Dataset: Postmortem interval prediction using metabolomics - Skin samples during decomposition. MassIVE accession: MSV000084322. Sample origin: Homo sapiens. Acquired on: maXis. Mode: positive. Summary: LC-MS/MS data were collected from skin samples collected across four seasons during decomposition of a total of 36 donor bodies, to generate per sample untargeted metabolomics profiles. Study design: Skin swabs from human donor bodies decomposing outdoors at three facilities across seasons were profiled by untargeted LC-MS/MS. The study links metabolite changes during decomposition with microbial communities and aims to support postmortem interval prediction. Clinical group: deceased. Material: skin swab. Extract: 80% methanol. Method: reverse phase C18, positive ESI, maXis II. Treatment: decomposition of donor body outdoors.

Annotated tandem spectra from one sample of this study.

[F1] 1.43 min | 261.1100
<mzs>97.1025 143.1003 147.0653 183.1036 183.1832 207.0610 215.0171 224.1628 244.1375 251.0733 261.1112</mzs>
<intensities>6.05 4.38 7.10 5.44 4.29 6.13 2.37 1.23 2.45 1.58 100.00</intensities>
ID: C13H18NaO4+; most likely C13H18O4 as [M+Na]+. No structure assigned. Class: Benzene and substituted derivatives. Another ion of the same compound would help confirm this.
Annotated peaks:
  97.1025 C7H13+
  147.0653 C6H11O4+
  183.1036 C10H15O3+
  207.0610 C9H12NaO4+
  261.1112 C13H18NaO4+ precursor

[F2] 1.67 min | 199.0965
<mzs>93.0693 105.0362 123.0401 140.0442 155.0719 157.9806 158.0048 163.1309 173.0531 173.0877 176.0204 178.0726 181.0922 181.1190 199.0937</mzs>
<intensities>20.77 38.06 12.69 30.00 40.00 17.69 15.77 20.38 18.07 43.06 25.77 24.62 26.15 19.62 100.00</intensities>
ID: Unknown.

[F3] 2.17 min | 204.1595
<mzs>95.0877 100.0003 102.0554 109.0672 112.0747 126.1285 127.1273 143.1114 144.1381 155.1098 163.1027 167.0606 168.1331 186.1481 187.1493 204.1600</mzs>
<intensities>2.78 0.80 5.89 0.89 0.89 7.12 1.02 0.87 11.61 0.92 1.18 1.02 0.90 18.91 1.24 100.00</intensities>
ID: C10H22NO3+; most likely C10H21NO3 as [M+H]+. No structure assigned. Class: Carboxylic acids and derivatives.
Annotated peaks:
  102.0554 C4H8NO2+
  112.0747 C6H10NO+
  126.1285 C8H16N+
  144.1381 C8H18NO+
  186.1481 C10H20NO2+
  204.1600 C10H22NO3+ precursor

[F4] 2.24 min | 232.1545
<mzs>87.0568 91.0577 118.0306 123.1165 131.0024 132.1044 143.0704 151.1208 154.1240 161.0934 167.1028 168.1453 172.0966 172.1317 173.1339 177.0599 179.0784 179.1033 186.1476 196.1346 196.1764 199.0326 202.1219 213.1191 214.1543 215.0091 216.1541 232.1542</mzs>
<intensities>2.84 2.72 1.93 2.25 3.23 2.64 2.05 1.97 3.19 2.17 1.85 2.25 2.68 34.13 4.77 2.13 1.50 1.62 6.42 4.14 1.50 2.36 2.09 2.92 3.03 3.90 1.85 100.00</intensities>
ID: The ion is C11H22NO4+. Class: Carboxylic acids and derivatives.
Annotated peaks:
  123.1165 C9H15+
  143.0704 C7H11O3+
  154.1240 C9H16NO+
  172.0966 C8H14NO3+
  172.1317 C9H18NO2+
  186.1476 C10H20NO2+
  196.1346 C11H18NO2+
  232.1542 C11H22NO4+ precursor

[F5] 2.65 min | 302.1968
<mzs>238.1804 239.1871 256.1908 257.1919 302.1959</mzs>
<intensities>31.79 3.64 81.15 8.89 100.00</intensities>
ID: C15H28NO5+; most likely C15H27NO5 as [M+H]+. No structure assigned.
Annotated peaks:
  238.1804 C14H24NO2+
  256.1908 C14H26NO3+
  302.1959 C15H28NO5+ precursor

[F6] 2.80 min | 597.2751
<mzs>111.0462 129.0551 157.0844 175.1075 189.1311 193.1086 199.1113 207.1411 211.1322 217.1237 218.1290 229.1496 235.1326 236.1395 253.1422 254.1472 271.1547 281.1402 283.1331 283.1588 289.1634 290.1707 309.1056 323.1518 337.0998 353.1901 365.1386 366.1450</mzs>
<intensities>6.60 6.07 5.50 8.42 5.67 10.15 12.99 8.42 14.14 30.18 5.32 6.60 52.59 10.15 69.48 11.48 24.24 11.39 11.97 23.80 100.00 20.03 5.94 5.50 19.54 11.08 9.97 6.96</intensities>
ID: C26H45O15+; most likely C26H44O15 as [M+H]+. No structure assigned.
Annotated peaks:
  129.0551 C6H9O3+
  157.0844 C8H13O3+
  193.1086 C8H17O5+
  199.1113 C14H15O+
  211.1322 C12H19O3+
  217.1237 C14H17O2+
  235.1326 C14H19O3+
  253.1422 C14H21O4+
  271.1547 C14H23O5+
  281.1402 C15H21O5+
  283.1331 C18H19O3+
  289.1634 C14H25O6+
  323.1518 C17H23O6+
  337.0998 C9H21O13+

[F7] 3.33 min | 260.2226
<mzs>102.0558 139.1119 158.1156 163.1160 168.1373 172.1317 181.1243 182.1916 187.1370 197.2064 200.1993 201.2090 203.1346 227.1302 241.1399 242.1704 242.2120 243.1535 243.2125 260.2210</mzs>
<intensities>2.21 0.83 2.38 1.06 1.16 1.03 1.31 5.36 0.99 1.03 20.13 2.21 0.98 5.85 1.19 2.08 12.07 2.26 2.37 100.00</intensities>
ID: C14H30NO3+; most likely C14H29NO3 as [M+H]+. No structure assigned.
Annotated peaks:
  102.0558 C4H8NO2+
  139.1119 C9H15O+
  172.1317 C9H18NO2+
  182.1916 C12H24N+
  200.1993 C12H26NO+
  242.2120 C14H28NO2+
  260.2210 C14H30NO3+ precursor

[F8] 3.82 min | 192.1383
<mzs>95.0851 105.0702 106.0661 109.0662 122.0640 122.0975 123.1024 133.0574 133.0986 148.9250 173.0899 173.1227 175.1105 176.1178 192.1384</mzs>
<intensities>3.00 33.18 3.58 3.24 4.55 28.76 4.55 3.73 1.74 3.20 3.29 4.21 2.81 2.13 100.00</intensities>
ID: C12H18NO+; most likely C12H17NO as [M+H]+. No structure assigned.
Annotated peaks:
  95.0851 C7H11+
  105.0702 C8H9+
  106.0661 C7H8N+
  109.0662 C7H9O+
  122.0975 C8H12N+
  175.1105 C12H15O+
  192.1384 C12H18NO+ precursor
Chance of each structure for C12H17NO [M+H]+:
  N-Phenethylisobutyramide, CC(C)C(=O)NCCc1ccccc1: 0.24
  C4 0 N-Acyl 2-phenylethylamine, CCCC(=O)NCCc1ccccc1: 0.13
  not listed: 0.63

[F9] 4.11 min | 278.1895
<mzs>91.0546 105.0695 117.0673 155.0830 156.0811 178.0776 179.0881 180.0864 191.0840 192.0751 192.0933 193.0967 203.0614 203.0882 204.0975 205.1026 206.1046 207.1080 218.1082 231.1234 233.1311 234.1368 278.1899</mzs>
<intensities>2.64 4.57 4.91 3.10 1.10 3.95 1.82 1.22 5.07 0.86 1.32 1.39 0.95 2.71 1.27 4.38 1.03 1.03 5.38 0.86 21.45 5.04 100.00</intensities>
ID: The ion is C20H24N+. Class: Dibenzocycloheptenes.
Annotated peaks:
  91.0546 C7H7+
  105.0695 C8H9+
  156.0811 C11H10N+
  191.0840 C15H11+
  205.1026 C16H13+
  233.1311 C18H17+
  278.1899 C20H24N+ precursor

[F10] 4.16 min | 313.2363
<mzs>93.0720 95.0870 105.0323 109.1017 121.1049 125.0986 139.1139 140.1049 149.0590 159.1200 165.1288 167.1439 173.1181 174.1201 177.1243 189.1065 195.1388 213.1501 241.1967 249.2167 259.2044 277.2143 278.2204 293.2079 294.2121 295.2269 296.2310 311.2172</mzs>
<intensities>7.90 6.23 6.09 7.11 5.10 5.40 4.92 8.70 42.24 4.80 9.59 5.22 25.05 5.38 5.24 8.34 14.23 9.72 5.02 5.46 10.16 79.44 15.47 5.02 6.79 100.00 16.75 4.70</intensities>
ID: The ion is C18H33O4+.
Annotated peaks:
  95.0870 C7H11+
  105.0323 C7H5O+
  109.1017 C8H13+
  149.0590 C9H9O2+
  165.1288 C11H17O+
  167.1439 C11H19O+
  173.1181 C9H17O3+
  195.1388 C12H19O2+
  213.1501 C12H21O3+
  241.1967 C18H25+
  259.2044 C18H27O+
  277.2143 C18H29O2+
  295.2269 C18H31O3+

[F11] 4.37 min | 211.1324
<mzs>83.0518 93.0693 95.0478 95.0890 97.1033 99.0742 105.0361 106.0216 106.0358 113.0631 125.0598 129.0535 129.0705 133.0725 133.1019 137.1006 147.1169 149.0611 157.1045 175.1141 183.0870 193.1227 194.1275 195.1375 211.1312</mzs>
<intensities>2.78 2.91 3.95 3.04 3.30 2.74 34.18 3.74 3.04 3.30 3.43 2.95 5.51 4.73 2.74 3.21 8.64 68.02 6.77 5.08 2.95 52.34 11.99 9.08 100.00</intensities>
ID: The ion is C12H19O3+.
Annotated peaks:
  93.0693 C7H9+
  95.0478 C6H7O+
  125.0598 C7H9O2+
  129.0535 C6H9O3+
  129.0705 C10H9+
  133.1019 C10H13+
  147.1169 C11H15+
  149.0611 C9H9O2+
  193.1227 C12H17O2+
  211.1312 C12H19O3+ precursor

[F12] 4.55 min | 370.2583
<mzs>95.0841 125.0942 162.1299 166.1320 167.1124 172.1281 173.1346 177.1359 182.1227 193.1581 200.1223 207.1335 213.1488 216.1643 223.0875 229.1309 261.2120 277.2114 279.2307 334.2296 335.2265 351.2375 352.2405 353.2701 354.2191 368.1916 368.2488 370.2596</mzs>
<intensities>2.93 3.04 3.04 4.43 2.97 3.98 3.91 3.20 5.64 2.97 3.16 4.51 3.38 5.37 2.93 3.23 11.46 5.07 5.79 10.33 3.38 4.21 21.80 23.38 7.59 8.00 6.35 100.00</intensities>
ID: No confident match or formula.

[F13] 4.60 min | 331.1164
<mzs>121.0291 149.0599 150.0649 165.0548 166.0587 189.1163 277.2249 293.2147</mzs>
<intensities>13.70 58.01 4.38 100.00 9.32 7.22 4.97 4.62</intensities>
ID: C18H19O6+; most likely C18H18O6 as [M+H]+. No structure assigned.
Annotated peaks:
  121.0291 C7H5O2+
  149.0599 C9H9O2+
  165.0548 C9H9O3+
Chance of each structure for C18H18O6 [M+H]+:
  O=C(OCCOCCOC(=O)c1ccc(O)cc1)c1ccccc1 (in silico): 0.15
  O=C(OCCOCCOC(=O)c1ccccc1O)c1ccccc1 (in silico): 0.03
  not listed: 0.82

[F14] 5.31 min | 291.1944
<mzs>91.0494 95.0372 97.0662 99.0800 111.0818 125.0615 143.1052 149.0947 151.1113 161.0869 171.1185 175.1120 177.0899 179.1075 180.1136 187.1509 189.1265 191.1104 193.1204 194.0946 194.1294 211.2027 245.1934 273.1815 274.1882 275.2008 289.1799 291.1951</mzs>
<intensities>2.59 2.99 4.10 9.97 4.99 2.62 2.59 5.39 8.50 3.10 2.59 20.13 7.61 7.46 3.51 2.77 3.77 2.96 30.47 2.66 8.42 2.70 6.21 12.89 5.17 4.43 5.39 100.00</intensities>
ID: The ion is C18H27O3+.
Annotated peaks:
  97.0662 C6H9O+
  99.0800 C6H11O+
  111.0818 C7H11O+
  125.0615 C7H9O2+
  143.1052 C8H15O2+
  149.0947 C10H13O+
  151.1113 C10H15O+
  171.1185 C13H15+
  175.1120 C12H15O+
  177.0899 C11H13O2+
  179.1075 C11H15O2+
  189.1265 C13H17O+
  193.1204 C12H17O2+
  291.1951 C18H27O3+ precursor

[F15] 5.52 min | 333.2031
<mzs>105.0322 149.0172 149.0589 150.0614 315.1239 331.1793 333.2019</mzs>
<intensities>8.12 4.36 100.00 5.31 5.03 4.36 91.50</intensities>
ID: No annotation.

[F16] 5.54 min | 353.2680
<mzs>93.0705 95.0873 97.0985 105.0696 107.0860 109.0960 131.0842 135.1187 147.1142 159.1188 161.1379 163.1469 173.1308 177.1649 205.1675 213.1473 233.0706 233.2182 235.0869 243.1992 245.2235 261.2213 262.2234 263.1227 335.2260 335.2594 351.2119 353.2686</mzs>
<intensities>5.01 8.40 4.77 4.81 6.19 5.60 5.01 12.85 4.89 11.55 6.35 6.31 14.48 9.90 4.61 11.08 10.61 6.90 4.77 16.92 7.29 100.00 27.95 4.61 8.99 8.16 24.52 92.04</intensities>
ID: The ion is C21H37O4+.
Annotated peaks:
  93.0705 C7H9+
  95.0873 C7H11+
  105.0696 C8H9+
  107.0860 C8H11+
  131.0842 C10H11+
  135.1187 C10H15+
  163.1469 C12H19+
  173.1308 C13H17+
  177.1649 C13H21+
  213.1473 C12H21O3+
  261.2213 C18H29O+
  335.2594 C21H35O3+
  353.2686 C21H37O4+ precursor

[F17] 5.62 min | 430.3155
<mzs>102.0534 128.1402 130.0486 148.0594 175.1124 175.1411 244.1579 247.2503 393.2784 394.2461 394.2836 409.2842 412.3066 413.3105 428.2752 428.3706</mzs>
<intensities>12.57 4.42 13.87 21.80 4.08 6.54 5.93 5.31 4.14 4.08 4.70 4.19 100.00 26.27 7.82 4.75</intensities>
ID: C23H44NO6+; most likely C23H43NO6 as [M+H]+. No structure assigned. Class: Carboxylic acids and derivatives.
Annotated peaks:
  102.0534 C4H8NO2+
  130.0486 C5H8NO3+
  148.0594 C5H10NO4+
  175.1124 C12H15O+
  412.3066 C23H42NO5+
Chance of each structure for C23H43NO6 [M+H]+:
  2-(12-hydroxyoctadecanoylamino)pentanedioic acid, CCCCCCC(O)CCCCCCCCCCC(=O)NC(CCC(=O)O)C(=O)O: 0.30
  3-hydroxyoctadecanoyl glutamic acid, CCCCCCCCCCCCCCCC(O)CC(=O)NC(CCC(=O)O)C(=O)O (in silico): 0.09
  not listed: 0.61

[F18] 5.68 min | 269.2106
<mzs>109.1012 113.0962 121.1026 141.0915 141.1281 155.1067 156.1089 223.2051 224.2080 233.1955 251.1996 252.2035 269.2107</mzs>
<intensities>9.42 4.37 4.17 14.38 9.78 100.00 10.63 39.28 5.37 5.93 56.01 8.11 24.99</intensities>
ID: The ion is C16H29O3+.
Annotated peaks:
  109.1012 C8H13+
  113.0962 C7H13O+
  121.1026 C9H13+
  141.0915 C8H13O2+
  141.1281 C9H17O+
  155.1067 C9H15O2+
  223.2051 C15H27O+
  251.1996 C16H27O2+
  269.2107 C16H29O3+ precursor

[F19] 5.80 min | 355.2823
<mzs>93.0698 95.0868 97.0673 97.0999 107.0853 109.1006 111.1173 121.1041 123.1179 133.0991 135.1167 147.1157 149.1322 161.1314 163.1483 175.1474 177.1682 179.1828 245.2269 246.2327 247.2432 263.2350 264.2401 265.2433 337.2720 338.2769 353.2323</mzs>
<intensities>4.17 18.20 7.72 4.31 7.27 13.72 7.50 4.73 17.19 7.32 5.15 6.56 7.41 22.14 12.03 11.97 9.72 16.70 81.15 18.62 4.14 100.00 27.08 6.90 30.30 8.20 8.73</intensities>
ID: C21H39O4+; most likely C21H38O4 as [M+H]+. No structure assigned. Class: Fatty Acyls.
Annotated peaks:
  93.0698 C7H9+
  95.0868 C7H11+
  97.0999 C7H13+
  107.0853 C8H11+
  109.1006 C8H13+
  111.1173 C8H15+
  123.1179 C9H15+
  135.1167 C10H15+
  147.1157 C11H15+
  149.1322 C11H17+
  161.1314 C12H17+
  163.1483 C12H19+
  175.1474 C13H19+
  245.2269 C18H29+
  247.2432 C18H31+
  263.2350 C18H31O+
  337.2720 C21H37O3+

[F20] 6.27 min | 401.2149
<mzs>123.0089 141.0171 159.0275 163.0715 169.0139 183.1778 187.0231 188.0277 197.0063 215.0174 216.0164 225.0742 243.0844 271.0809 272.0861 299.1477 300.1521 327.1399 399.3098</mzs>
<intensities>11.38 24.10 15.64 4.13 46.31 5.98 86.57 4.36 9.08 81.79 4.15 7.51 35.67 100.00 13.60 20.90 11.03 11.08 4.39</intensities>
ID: C20H33O8+; most likely C20H32O8 as [M+H]+. No structure assigned. Class: Carboxylic acids and derivatives.
Annotated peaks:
  141.0171 C6H5O4+
  159.0275 C6H7O5+
  169.0139 C7H5O5+
  187.0231 C7H7O6+
  197.0063 C8H5O6+
  215.0174 C8H7O7+
  225.0742 C11H13O5+
  243.0844 C11H15O6+
  271.0809 C12H15O7+
  299.1477 C15H23O6+
